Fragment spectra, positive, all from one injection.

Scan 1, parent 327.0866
# main peaks, > 10 %
137.0236 [C7H5O3+], 179.0342 [C9H7O4+], 207.0293 [C10H7O5+], 207.0642, 225.0399 [C10H9O6+]
# other peaks, ≤ 10 %
111.0442 [C6H7O2+], 161.0238 [C9H5O3+], 183.0293 [C8H7O5+], 197.0084 [C8H5O6+], 327.0865 [precursor]
Interpretation: Ion formula C18H15O6+; adduct and structure open. Confidence 0.99. Observed at 567 s.

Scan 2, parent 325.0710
# main peaks, > 10 %
163.0395 [C9H7O3+], 177.0188 [C9H5O4+], 205.0137
# other peaks, ≤ 10 %
81.0338 [C5H5O+], 135.0444 [C8H7O2+], 145.0287 [C9H5O2+], 205.0499 [C11H9O4+], 223.0249, 307.0808, 325.0700 [precursor]
Interpretation: Ion formula C18H13O6+; adduct and structure open. Confidence 0.93. Observed at 570 s.

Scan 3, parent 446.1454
# main peaks, > 10 %
179.0343 [C9H7O4+], 197.0449 [C9H9O5+], 299.0915 [C17H15O5+]
# other peaks, ≤ 10 %
137.0236, 205.0505
Interpretation: Ion formula probably C22H24NO9+. Confidence 0.73. Observed at 570 s.

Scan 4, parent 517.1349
# main peaks, > 10 %
135.0443 [C8H7O2+], 145.0287 [C9H5O2+], 163.0394 [C9H7O3+]
# other peaks, ≤ 10 %
89.0388, 117.0337 [C8H5O+], 319.0818
Interpretation: Isochlorogenic acid A, O=C(C=Cc1ccc(O)c(O)c1)OC1CC(O)(C(=O)O)CC(OC(=O)C=Cc2ccc(O)c(O)c2)C1O or a close isomer (C25H24O12, [M+H]+). Class: Organooxygen compounds. Confidence 0.95. Observed at 572 s.
Structure candidates for C25H24O12 [M+H]+, most likely first: Isochlorogenic acid A, O=C(C=Cc1ccc(O)c(O)c1)OC1CC(O)(C(=O)O)CC(OC(=O)C=Cc2ccc(O)c(O)c2)C1O 42%; 3,4-di-O-caffeoylquinic acid, O=C(C=Cc1ccc(O)c(O)c1)OC1CC(O)(C(=O)O)CC(O)C1OC(=O)C=Cc1ccc(O)c(O)c1 17%; Cynarin, O=C(C=Cc1ccc(O)c(O)c1)OC1CC(OC(=O)C=Cc2ccc(O)c(O)c2)(C(=O)O)CC(O)C1O 13%; 1,4-Dicaffeoylquinic acid, O=C(C=Cc1ccc(O)c(O)c1)OC1C(O)CC(OC(=O)C=Cc2ccc(O)c(O)c2)(C(=O)O)CC1O 6%; not listed 22%

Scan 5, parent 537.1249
# main peaks, > 10 %
153.0186 [C7H5O4+], 163.0394 [C9H7O3+], 171.0292 [C7H7O5+], 289.0709 [C15H13O6+]
# other peaks, ≤ 10 %
85.0287 [C4H5O2+], 109.0288, 127.0393, 145.0287, 179.0344 [C9H7O4+], 447.3471
Interpretation: Likely formula C24H24O14 ([M+H]+, ion C24H25O14+). Class: Flavonoids. Confidence 0.95. Observed at 572 s.
Structure candidates for C24H24O14 [M+H]+, most likely first: O=C(O)CC(=O)OCC1OC(Oc2cc(O)c3c(c2)OC(c2ccc(O)c(O)c2)CC3=O)C(O)C(O)C1O 45%; O=C(O)CC(=O)OCC1OC(Oc2ccc3c(c2O)OC(c2ccc(O)c(O)c2)CC3=O)C(O)C(O)C1O (in silico) 5%; O=C(O)CC(=O)OCC1OC(Oc2ccc(C3CC(=O)c4c(O)cc(O)cc4O3)cc2O)C(O)C(O)C1O (in silico) 3%; not listed 47%

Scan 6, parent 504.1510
# main peaks, > 10 %
191.0343 [C10H7O4+], 195.0292 [C9H7O5+], 219.0295 [C11H7O5+], 237.0399 [C11H9O6+], 311.0912 [C18H15O5+], 357.0979 [C19H17O7+]
# other peaks, ≤ 10 %
148.0608 [C5H10NO4+], 163.0394 [C9H7O3+], 209.0449 [C10H9O5+], 339.0871 [C19H15O6+]
Interpretation: Ion formula C24H26NO11+; adduct and structure open. Confidence 0.98. Observed at 573 s.

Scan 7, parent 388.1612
# main peaks, > 10 %
81.0338 [C5H5O+], 85.0287 [C4H5O2+], 87.0079 [C3H3O3+], 97.0286 [C5H5O2+], 105.0185 [C3H5O4+], 109.0287 [C6H5O2+], 127.0392 [C6H7O3+], 145.0498 [C6H9O4+], 159.0291 [C6H7O5+], 231.0505 [C9H11O7+]
Interpretation: Likely formula C17H22O9 ([M+NH4]+, ion C17H26NO9+). Class: Organooxygen compounds. Confidence 0.99. Observed at 573 s.
Structure candidates for C17H22O9 [M+NH4]+, most likely first: O=C(O)CC(=O)OCC1OC(OCCc2ccccc2)C(O)C(O)C1O (in silico) 15%; not listed 85%

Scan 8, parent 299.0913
# main peaks, > 10 %
179.0343 [C9H7O4+], 197.0448, 299.0912 [precursor]
# other peaks, ≤ 10 %
81.0338 [C5H5O+], 91.0544 [C7H7+], 109.1014, 115.0545, 137.0236 [C7H5O3+], 205.0500 [C11H9O4+]
Interpretation: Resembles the [M+H]+ spectrum of 2',6-Dihydroxyflavanone (O=C1CC(c2ccccc2O)Oc2ccc(O)cc21, m/z 257.0808); the precursor differs by +C2H2O. So [M+H]+ of C17H14O5. Treat the relationship as a lead only. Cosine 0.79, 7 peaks. Observed at 578 s.

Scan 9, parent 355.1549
# main peaks, > 10 %
165.0186 [C8H5O4+], 183.0292 [C8H7O5+], 235.0970 [C13H15O4+], 285.0759 [C16H13O5+]
# other peaks, ≤ 10 %
141.0184 [C6H5O4+], 163.0394 [C9H7O3+], 179.0345, 191.0341, 355.1542 [precursor]
Interpretation: Ion formula C21H23O5+; adduct and structure open. Class: Flavonoids. Confidence 1.00. Observed at 579 s.

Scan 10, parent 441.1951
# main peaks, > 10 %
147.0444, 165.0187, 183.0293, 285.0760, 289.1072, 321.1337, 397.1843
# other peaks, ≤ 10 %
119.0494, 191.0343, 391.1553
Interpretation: No confident match or formula. Observed at 580 s.

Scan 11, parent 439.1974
# main peaks, > 10 %
107.0857 [C8H11+], 121.1014 [C9H13+], 133.1014 [C10H13+], 137.0963 [C9H13O+], 191.1434 [C13H19O+]
# other peaks, ≤ 10 %
109.1014 [C8H13+], 135.0806 [C9H11O+], 149.0965 [C10H13O+], 149.1328 [C11H17+], 173.1329 [C13H17+]
Interpretation: Ion formula C22H31O9+; adduct and structure open. Confidence 0.94. Observed at 581 s.

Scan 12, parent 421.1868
# main peaks, > 10 %
107.0857 [C8H11+], 121.1014 [C9H13+], 127.0392 [C6H7O3+], 133.1014 [C10H13+], 137.0963 [C9H13O+], 191.1434 [C13H19O+]
# other peaks, ≤ 10 %
109.1014 [C8H13+], 135.0807 [C9H11O+], 149.1329 [C11H17+], 173.1329 [C13H17+]
Interpretation: Ion formula C22H29O8+; adduct and structure open. Confidence 0.93. Observed at 582 s.

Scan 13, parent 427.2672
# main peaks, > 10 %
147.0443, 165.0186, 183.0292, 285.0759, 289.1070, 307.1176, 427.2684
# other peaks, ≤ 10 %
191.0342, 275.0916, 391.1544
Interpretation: No confident match or formula. Observed at 586 s.

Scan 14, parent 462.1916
# main peaks, > 10 %
121.0650 [C8H9O+], 136.0620, 152.0570, 201.0549 [C12H9O3+], 233.0602 [C16H9O2+], 265.0862 [C17H13O3+], 292.0731 [C18H12O4+•], 293.0809 [C18H13O4+], 307.0963 [C19H15O4+], 325.1074 [C19H17O5+]
Interpretation: Ion formula C27H28NO6+; adduct and structure open. Confidence 0.99. Observed at 588 s.

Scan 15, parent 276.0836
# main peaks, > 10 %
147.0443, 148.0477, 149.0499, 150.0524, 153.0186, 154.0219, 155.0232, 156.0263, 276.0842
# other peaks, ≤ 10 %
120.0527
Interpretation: Unassigned. Observed at 588 s.

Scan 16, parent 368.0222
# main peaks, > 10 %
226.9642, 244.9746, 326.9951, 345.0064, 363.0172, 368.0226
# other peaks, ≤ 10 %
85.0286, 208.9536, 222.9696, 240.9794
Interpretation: Unassigned. Observed at 588 s.

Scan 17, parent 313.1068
# main peaks, > 10 %
165.0186 [C8H5O4+], 193.0499 [C10H9O4+], 313.1069 [precursor]
# other peaks, ≤ 10 %
83.0494, 123.0442, 147.0443, 183.0292 [C8H7O5+], 211.0606
Interpretation: Ion formula probably C18H17O5+. Confidence 0.72. Observed at 589 s.

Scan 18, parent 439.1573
# main peaks, > 10 %
133.1015 [C10H13+], 353.1579 [C16H26NaO7+], 395.1686 [C18H28NaO8+], 439.1593 [precursor]
# other peaks, ≤ 10 %
107.0856 [C8H11+], 121.1015 [C9H13+], 137.0963 [C9H13O+], 191.1049 [C10H16NaO2+], 191.1432 [C13H19O+], 289.0528 [C9H14NaO9+]
Interpretation: Likely formula C19H28O10 ([M+Na]+, ion C19H28NaO10+). Confidence 0.92. Observed at 589 s.

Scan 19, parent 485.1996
# main peaks, > 10 %
237.1465 [C12H22NaO3+], 399.1996 [C18H32NaO8+], 441.2109 [C20H34NaO9+], 485.2007 [precursor]
# other peaks, ≤ 10 %
81.0703, 93.0700, 219.1368, 279.1571, 289.0526, 381.1904
Interpretation: Likely formula C21H34O11 ([M+Na]+, ion C21H34NaO11+). Confidence 0.96. Observed at 593 s.

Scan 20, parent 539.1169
# main peaks, > 10 %
163.0394 [C9H7O3+], 359.0743 [C16H16NaO8+], 377.0852 [C16H18NaO9+], 539.1171 [precursor]
# other peaks, ≤ 10 %
135.0441, 145.0287, 185.0213 [C9H6NaO3+], 197.0429 [C7H10NaO5+], 215.0528 [C7H12NaO6+], 291.1212
Interpretation: C25H24O12, [M+Na]+: Isochlorogenic acid A or an isomer (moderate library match). O=C(C=Cc1ccc(O)c(O)c1)OC1CC(O)(C(=O)O)CC(OC(=O)C=Cc2ccc(O)c(O)c2)C1O Could also be 3,4-di-O-caffeoylquinic acid (O=C(C=Cc1ccc(O)c(O)c1)OC1CC(O)(C(=O)O)CC(O)C1OC(=O)C=Cc1ccc(O)c(O)c1). (Organooxygen compounds). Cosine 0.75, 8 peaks. Observed at 596 s.

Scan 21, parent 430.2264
# main peaks, > 10 %
81.0338 [C5H5O+], 85.0287 [C4H5O2+], 97.0286 [C5H5O2+], 105.0185 [C3H5O4+], 109.0286 [C6H5O2+], 127.0392 [C6H7O3+], 145.0498 [C6H9O4+], 159.0291 [C6H7O5+], 412.2161 [C21H34NO5S+], 430.2262 [precursor]
Interpretation: Ion formula probably C21H36NO6S+. Confidence 0.53. Observed at 599 s.

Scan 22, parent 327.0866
# main peaks, > 10 %
137.0235 [C7H5O3+], 179.0342 [C9H7O4+], 207.0293 [C10H7O5+], 225.0399 [C10H9O6+]
# other peaks, ≤ 10 %
111.0443 [C6H7O2+], 161.0236 [C9H5O3+], 183.0292 [C8H7O5+], 197.0083 [C8H5O6+], 207.0654 [C11H11O4+], 327.0871 [precursor]
Interpretation: Ion formula C18H15O6+; adduct and structure open. Confidence 0.99. Observed at 599 s.

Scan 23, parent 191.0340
# main peaks, > 10 %
79.0546, 135.0443 [C8H7O2+], 163.0393 [C9H7O3+], 191.0342 [precursor]
# other peaks, ≤ 10 %
95.0493, 107.0494 [C7H7O+], 107.0858, 121.0287 [C7H5O2+], 121.1014, 131.0859
Interpretation: Ion formula C10H7O4+; adduct and structure open. Confidence 0.99. Observed at 599 s.

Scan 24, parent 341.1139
# main peaks, > 10 %
118.0653 [C8H8N+], 132.0810 [C9H10N+], 144.0810 [C10H10N+], 146.0603 [C9H8NO+], 165.0186 [C8H5O4+], 183.0292 [C8H7O5+], 188.0709 [C11H10NO2+], 285.0757 [C16H13O5+]
# other peaks, ≤ 10 %
221.0454 [C11H9O5+], 221.0807 [C12H13O4+]
Interpretation: Likely formula C18H16N2O5 ([M+H]+, ion C18H17N2O5+). Class: Carboxylic acids and derivatives. Confidence 0.95. Observed at 600 s.
Structure candidates for C18H16N2O5 [M+H]+, most likely first: O=C(O)c1ccc(O)c(NC(Cc2c[nH]c3ccccc23)C(=O)O)c1 21%; not listed 79%

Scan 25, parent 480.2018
# main peaks, > 10 %
109.1014 [C8H13+], 116.0167 [C4H6NOS+], 127.1120 [C8H15O+], 144.0117 [C5H6NO2S+], 162.0223 [C5H8NO3S+], 231.1053 [C11H19O3S+], 248.1319 [C11H22NO3S+], 334.1323 [C14H24NO6S+], 351.1593 [C14H27N2O6S+]
# other peaks, ≤ 10 %
84.0447 [C4H6NO+]
Interpretation: Likely formula C19H33N3O9S ([M+H]+, ion C19H34N3O9S+). Class: Carboxylic acids and derivatives. Confidence 0.97. Observed at 600 s.
Structure candidates for C19H33N3O9S [M+H]+, most likely first: CCCCCCC(SCC(NC(=O)CCC(N)C(=O)O)C(=O)NCC(=O)O)C(O)C(=O)O (in silico) 11%; NC(CCC(=O)NC(CSC(CCCCCCO)CC(=O)O)C(=O)NCC(=O)O)C(=O)O (in silico) 4%; not listed 85%

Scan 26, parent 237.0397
# main peaks, > 10 %
163.0393 [C9H7O3+], 191.0341 [C10H7O4+], 195.0291 [C9H7O5+], 219.0294 [C11H7O5+]
# other peaks, ≤ 10 %
79.0545, 95.0493, 109.0285, 135.0442 [C8H7O2+], 177.0184, 237.0397 [precursor]
Interpretation: Ion formula C11H9O6+; adduct and structure open. Confidence 1.00. Observed at 601 s.

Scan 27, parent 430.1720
# main peaks, > 10 %
81.0338 [C5H5O+], 85.0287 [C4H5O2+], 87.0079 [C3H3O3+], 97.0286 [C5H5O2+], 105.0185 [C3H5O4+], 109.0287 [C6H5O2+], 127.0392 [C6H7O3+], 145.0498 [C6H9O4+], 159.0292 [C6H7O5+], 430.1773
Interpretation: Likely formula C19H24O10 ([M+NH4]+, ion C19H28NO10+). Confidence 0.95. Observed at 601 s.
Structure candidates for C19H24O10 [M+NH4]+, most likely first: C=CCc1ccc(OC2OC(COC(=O)CC(=O)O)C(O)C(O)C2O)c(OC)c1 26%; not listed 74%

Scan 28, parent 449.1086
# main peaks, > 10 %
165.0185 [C8H5O4+], 183.0292 [C8H7O5+], 191.0342 [C10H7O4+], 195.0291 [C9H7O5+], 219.0294 [C11H7O5+], 231.0292 [C12H7O5+], 249.0397 [C12H9O6+], 285.0758 [C16H13O5+], 338.0788, 339.0872 [C19H15O6+]
Interpretation: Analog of Hemiphloin (O=C1CC(c2ccc(O)cc2)Oc2cc(O)c(C3OC(CO)C(O)C(O)C3O)c(O)c21); mass difference +13.9793, +O -H2. So [M+H]+ of C21H20O11. The scaffold is a hypothesis. Observed at 602 s.

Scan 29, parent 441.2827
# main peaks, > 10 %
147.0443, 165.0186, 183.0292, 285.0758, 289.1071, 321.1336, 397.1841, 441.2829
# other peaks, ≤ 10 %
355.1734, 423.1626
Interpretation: No confident match or formula. Observed at 603 s.

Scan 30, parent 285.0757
# main peaks, > 10 %
165.0186 [C8H5O4+], 183.0292 [C8H7O5+], 285.0759 [precursor]
# other peaks, ≤ 10 %
121.0649, 137.0236, 141.0184 [C6H5O4+], 191.0342
Interpretation: Ion formula C16H13O5+; adduct and structure open. May be an in-source fragment. Confidence 1.00. Possibly an in-source product of scan 24. Observed at 603 s.

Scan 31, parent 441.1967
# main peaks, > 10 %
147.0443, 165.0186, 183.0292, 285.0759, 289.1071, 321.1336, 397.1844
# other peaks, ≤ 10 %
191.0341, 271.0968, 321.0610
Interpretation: No annotation. Observed at 604 s.

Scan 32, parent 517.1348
# main peaks, > 10 %
135.0443 [C8H7O2+], 145.0287 [C9H5O2+], 163.0394 [C9H7O3+]
# other peaks, ≤ 10 %
89.0387, 117.0337 [C8H5O+], 183.0289, 319.0819
Interpretation: Isochlorogenic acid A, O=C(C=Cc1ccc(O)c(O)c1)OC1CC(O)(C(=O)O)CC(OC(=O)C=Cc2ccc(O)c(O)c2)C1O or a close isomer (C25H24O12, [M+H]+). Class: Organooxygen compounds. Confidence 0.95. Observed at 606 s.
Structure candidates for C25H24O12 [M+H]+, most likely first: Isochlorogenic acid A, O=C(C=Cc1ccc(O)c(O)c1)OC1CC(O)(C(=O)O)CC(OC(=O)C=Cc2ccc(O)c(O)c2)C1O 42%; 3,4-di-O-caffeoylquinic acid, O=C(C=Cc1ccc(O)c(O)c1)OC1CC(O)(C(=O)O)CC(O)C1OC(=O)C=Cc1ccc(O)c(O)c1 17%; Cynarin, O=C(C=Cc1ccc(O)c(O)c1)OC1CC(OC(=O)C=Cc2ccc(O)c(O)c2)(C(=O)O)CC(O)C1O 13%; 1,4-Dicaffeoylquinic acid, O=C(C=Cc1ccc(O)c(O)c1)OC1C(O)CC(OC(=O)C=Cc2ccc(O)c(O)c2)(C(=O)O)CC1O 6%; not listed 22%

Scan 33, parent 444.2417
# main peaks, > 10 %
131.0164 [C5H7O2S+], 212.1110 [C11H18NOS+], 240.1060 [C12H18NO2S+], 258.1162 [C12H20NO3S+], 264.1961 [C16H26NO2+], 296.2220 [C17H30NO3+], 328.1577 [C16H26NO4S+], 426.2320 [C22H36NO5S+], 444.2425 [precursor]
# other peaks, ≤ 10 %
85.0110 [C4H5S+]
Interpretation: Ion formula C22H38NO6S+; adduct and structure open. Confidence 0.97. Observed at 609 s.

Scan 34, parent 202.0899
# main peaks, > 10 %
86.9902 [C3H3OS+], 119.0164 [C4H7O2S+], 142.0689 [C7H12NS+], 202.0900 [precursor]
# other peaks, ≤ 10 %
84.0810 [C5H10N+], 86.0062, 100.0217 [C4H6NS+], 143.0494, 156.1028, 156.1387
Interpretation: Ion formula probably C9H16NO2S+. Confidence 0.84. Observed at 610 s.

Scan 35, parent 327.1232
# main peaks, > 10 %
165.0186 [C8H5O4+], 183.0292 [C8H7O5+], 207.0656 [C11H11O4+], 285.0760 [C16H13O5+], 327.1222 [precursor]
# other peaks, ≤ 10 %
141.0185 [C6H5O4+], 179.0344, 191.0341, 207.0304, 225.0398
Interpretation: Ion formula C19H19O5+; adduct and structure open. Class: Flavonoids. Confidence 0.99. Observed at 612 s.

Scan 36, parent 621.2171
# main peaks, > 10 %
147.0446 [C9H7O2+], 163.0394 [C9H7O3+], 277.2167 [C18H29O2+], 295.2267 [C18H31O3+], 371.1697, 413.1793 [C18H30NaO9+], 577.2267 [C27H38NaO12+], 621.2164 [precursor]
# other peaks, ≤ 10 %
99.0807 [C6H11O+], 457.1704
Interpretation: Likely formula C28H38O14 ([M+Na]+, ion C28H38NaO14+). Confidence 0.95. Observed at 617 s.

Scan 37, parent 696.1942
# main peaks, > 10 %
135.0443 [C8H7O2+ from *C=Cc1ccc(O)c(O)c1], 145.0287 [C9H5O2+], 163.0394 [C9H7O3+ caffeoyl acylium]
# other peaks, ≤ 10 %
89.0387 [C7H5+], 117.0337 [C8H5O+], 499.1246 [C25H23O11+]
Interpretation: Level 2: 3,4,5-tricaffeoylquinic acid | C34H30O15 | [M+NH4]+ | O=C(C=Cc1ccc(O)c(O)c1)OC1CC(O)(C(=O)O)CC(OC(=O)C=Cc2ccc(O)c(O)c2)C1OC(=O)C=Cc1ccc(O)c(O)c1. Belongs to Organic oxygen compounds / Organooxygen compounds. Observed at 618 s.

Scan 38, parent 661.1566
# main peaks, > 10 %
135.0443 [C8H7O2+], 145.0287 [C9H5O2+], 163.0394 [C9H7O3+]
# other peaks, ≤ 10 %
89.0388, 117.0337 [C8H5O+]
Interpretation: Ion formula C34H29O14+; adduct and structure open. Confidence 1.00. Observed at 619 s.
Structure candidates, most likely first: O=C(C=Cc1ccc(O)c(O)c1)OC1C=C(C(=O)O)CC(OC(=O)C=Cc2ccc(O)c(O)c2)C1OC(=O)C=Cc1ccc(O)c(O)c1 as [M+H]+ 14%; 3,4,5-tricaffeoylquinic acid, O=C(C=Cc1ccc(O)c(O)c1)OC1CC(O)(C(=O)O)CC(OC(=O)C=Cc2ccc(O)c(O)c2)C1OC(=O)C=Cc1ccc(O)c(O)c1 as [M+H-H2O]+ 10%; 1,3,5-Tricaffeoylquinic acid, O=C(C=Cc1ccc(O)c(O)c1)OC1CC(OC(=O)C=Cc2ccc(O)c(O)c2)(C(=O)O)CC(OC(=O)C=Cc2ccc(O)c(O)c2)C1O as [M+H-H2O]+ 10%; O=C(C=Cc1ccc(O)c(O)c1)OC1CCC(O)(C(=O)O)C(OC(=O)C=Cc2ccc(O)c(O)c2)C1OC(=O)C=Cc1ccc(O)c(O)c1 as [M+H-H2O]+ 6%; O=C(C=Cc1ccc(O)c(O)c1)OC1CC(OC(=O)C=Cc2ccc(O)c(O)c2)(C(=O)O)CC(O)C1OC(=O)C=Cc1ccc(O)c(O)c1 as [M+H-H2O]+ 5%; not listed 55%

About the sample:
Sample origin: Solanum lycopersicum
Acquired on: Q Exactive
Run details: extract: methanol-water (1:1); method: Scherzo column, positive ESI, Q Exactive; material: Core
Title: Tomato Endophyte Positive Mode
Keywords: Tomato, Endophyte
MassIVE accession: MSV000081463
